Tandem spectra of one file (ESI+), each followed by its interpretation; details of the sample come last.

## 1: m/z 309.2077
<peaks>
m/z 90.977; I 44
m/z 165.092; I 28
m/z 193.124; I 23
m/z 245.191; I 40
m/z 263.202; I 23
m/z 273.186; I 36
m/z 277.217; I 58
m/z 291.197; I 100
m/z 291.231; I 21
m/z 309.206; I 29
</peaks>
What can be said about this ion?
Fragments: 291.197 C18H27O3+, 263.202 C17H27O2+, 193.124 C12H17O2+, 165.092 C10H13O2+. Composition C18H29O4+; not identified further. Observed at 21.8 min. Energy setting: 25.

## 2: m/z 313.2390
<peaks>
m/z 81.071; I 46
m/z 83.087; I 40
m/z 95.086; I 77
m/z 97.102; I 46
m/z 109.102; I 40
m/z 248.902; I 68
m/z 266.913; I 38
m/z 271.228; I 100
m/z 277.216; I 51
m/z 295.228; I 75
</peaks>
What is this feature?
Composition C18H33O4+; not identified further. Observed at 21.8 min. Energy setting: 25.

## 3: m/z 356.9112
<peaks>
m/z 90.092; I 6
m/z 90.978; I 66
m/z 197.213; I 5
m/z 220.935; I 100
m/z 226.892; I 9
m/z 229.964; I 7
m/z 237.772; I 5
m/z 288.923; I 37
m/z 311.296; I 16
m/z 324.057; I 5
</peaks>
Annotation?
Unassigned. Observed at 21.8 min. Energy setting: 25.

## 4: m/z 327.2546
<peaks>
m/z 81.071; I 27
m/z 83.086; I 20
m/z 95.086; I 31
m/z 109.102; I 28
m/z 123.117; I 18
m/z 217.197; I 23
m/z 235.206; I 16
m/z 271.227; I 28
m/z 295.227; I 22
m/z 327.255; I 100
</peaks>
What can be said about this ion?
Fragments: 217.197 C16H25+, 109.102 C8H13+, 95.086 C7H11+, 81.071 C6H9+. Composition C19H35O4+; not identified further. Observed at 21.8 min. Energy setting: 25.

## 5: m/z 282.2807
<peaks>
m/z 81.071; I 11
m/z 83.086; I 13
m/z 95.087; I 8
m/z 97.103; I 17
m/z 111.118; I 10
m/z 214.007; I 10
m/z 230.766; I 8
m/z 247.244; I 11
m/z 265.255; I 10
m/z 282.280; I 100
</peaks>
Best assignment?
Composition C18H36NO+; not identified further. Observed at 21.8 min. Energy setting: 25.

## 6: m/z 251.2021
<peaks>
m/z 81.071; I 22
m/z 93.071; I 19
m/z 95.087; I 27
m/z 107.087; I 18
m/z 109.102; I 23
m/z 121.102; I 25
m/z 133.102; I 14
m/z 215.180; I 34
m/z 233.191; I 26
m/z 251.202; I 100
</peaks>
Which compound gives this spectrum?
Composition C16H27O2+; not identified further. Observed at 21.8 min. Energy setting: 25.

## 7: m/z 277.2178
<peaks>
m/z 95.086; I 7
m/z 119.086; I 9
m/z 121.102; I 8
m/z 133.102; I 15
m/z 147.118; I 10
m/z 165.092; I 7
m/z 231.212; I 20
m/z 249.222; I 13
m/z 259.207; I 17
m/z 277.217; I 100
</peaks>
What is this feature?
Fragment formulas: 231.212 C17H27+, 147.118 C11H15+, 133.102 C10H13+, 121.102 C9H13+, 119.086 C9H11+, 95.086 C7H11+. Composition C18H29O2+; not identified further. Observed at 21.8 min. Energy setting: 25.

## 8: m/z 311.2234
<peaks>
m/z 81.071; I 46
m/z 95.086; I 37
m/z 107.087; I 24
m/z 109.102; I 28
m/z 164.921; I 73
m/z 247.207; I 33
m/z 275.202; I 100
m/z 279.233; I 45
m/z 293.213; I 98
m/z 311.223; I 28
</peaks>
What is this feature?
Assigned ions: 293.213 C18H29O3+, 275.202 C18H27O2+. Composition C18H31O4+; not identified further. Observed at 21.8 min. Energy setting: 25.

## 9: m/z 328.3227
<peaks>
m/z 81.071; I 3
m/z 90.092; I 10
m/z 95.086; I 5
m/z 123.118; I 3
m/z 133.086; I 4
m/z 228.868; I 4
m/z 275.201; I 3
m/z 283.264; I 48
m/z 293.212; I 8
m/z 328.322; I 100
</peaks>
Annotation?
Fragment formulas: 283.264 C18H35O2+, 123.118 C9H15+, 95.086 C7H11+, 90.092 C4H12NO+, 81.071 C6H9+. Composition C20H42NO2+; not identified further. Observed at 21.8 min. Energy setting: 25.
Structure candidates for C20H41NO2 [M+H]+, most likely first: 2-(dimethylamino)ethyl hexadecanoate, CCCCCCCCCCCCCCCC(=O)OCCN(C)C 25%; 1-(dimethylamino)ethyl hexadecanoate, CCCCCCCCCCCCCCCC(=O)OC(C)N(C)C 7%; N-ethyl-N-(2-hydroxyethyl)hexadecanamide, CCCCCCCCCCCCCCCC(=O)N(CC)CCO 6%; none of these 62%

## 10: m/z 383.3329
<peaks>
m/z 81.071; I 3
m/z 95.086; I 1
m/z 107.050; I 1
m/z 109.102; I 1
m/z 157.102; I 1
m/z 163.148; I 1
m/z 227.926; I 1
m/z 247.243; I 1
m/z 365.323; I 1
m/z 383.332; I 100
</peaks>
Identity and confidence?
Composition C27H43O+; not identified further. Likely class: Steroids and steroid derivatives. Observed at 21.9 min. Energy setting: 25.

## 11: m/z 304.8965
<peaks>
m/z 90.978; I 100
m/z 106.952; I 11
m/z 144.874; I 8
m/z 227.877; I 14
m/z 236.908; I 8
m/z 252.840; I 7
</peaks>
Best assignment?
Unknown. Observed at 21.9 min. Energy setting: 25.

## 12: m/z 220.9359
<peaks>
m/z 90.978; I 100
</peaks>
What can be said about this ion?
Unknown. Observed at 21.9 min. Energy setting: 25.

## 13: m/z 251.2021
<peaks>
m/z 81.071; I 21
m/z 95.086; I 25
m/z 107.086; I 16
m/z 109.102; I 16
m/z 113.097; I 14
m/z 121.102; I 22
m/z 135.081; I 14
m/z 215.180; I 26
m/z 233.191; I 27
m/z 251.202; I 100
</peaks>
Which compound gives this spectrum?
Main product ions: 233.191 C16H25O+, 121.102 C9H13+, 95.086 C7H11+. Composition C16H27O2+; not identified further. Observed at 21.9 min. Energy setting: 25.

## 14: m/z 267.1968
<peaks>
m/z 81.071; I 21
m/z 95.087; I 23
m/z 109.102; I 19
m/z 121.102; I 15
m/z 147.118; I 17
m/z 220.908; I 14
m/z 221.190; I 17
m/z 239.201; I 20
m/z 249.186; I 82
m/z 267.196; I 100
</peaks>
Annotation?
Fragments: 249.186 C16H25O2+, 109.102 C8H13+, 95.087 C7H11+, 81.071 C6H9+. Composition C16H27O3+; not identified further. Observed at 21.9 min. Energy setting: 25.

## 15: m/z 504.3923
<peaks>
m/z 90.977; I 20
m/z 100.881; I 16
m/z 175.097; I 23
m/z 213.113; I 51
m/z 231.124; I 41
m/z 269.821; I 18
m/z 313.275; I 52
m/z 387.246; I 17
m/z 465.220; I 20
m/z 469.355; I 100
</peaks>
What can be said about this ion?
Fragments: 469.355 C27H49O6+, 313.275 C19H37O3+, 213.113 C11H17O4+. Ion C27H54NO7+, likely [M+NH4]+ of C27H50O7; structure open. Likely class: Glycerolipids. Observed at 22.0 min. Energy setting: 25.

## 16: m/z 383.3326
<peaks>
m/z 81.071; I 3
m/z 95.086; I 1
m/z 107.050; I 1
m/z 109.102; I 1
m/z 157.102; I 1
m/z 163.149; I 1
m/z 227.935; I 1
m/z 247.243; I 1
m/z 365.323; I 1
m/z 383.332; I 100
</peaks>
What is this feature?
Fragment formulas: 365.323 C27H41+, 247.243 C18H31+, 95.086 C7H11+, 81.071 C6H9+. Composition C27H43O+; not identified further. Likely class: Steroids and steroid derivatives. Observed at 22.0 min. Energy setting: 25.

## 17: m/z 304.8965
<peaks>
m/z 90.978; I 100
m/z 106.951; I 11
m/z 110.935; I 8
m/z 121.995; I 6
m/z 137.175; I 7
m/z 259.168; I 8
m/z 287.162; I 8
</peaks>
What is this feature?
Unknown. Observed at 22.0 min. Energy setting: 25.

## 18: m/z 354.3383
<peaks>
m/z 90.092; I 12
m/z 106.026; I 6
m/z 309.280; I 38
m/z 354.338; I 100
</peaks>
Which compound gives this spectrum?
Fragment formulas: 309.280 C20H37O2+, 90.092 C4H12NO+. Composition C22H44NO2+; not identified further. Observed at 22.0 min. Energy setting: 25.

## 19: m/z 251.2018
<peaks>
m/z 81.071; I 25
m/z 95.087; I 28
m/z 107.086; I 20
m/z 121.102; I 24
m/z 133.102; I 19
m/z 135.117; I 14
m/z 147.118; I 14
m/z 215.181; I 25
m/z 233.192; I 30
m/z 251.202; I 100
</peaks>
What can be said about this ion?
Peaks explained: 233.192 C16H25O+, 95.087 C7H11+, 81.071 C6H9+. Composition C16H27O2+; not identified further. Observed at 22.0 min. Energy setting: 25.

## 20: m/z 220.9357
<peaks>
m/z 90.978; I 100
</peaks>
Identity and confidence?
Unassigned. Observed at 22.0 min. Energy setting: 25.

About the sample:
Species: Mus musculus
Mass spectrometer: Thermo Q Exactive Plus Orbitrap
This injection: genotype: wild type; method: positive mode, reversed phase C18; treatment: high-fat diet; material: liver; time: 16 weeks; chromatography: Reversed phase; ACQUITY UPLC CSH C18 (100 x 2.1mm,1.7um)
Dataset: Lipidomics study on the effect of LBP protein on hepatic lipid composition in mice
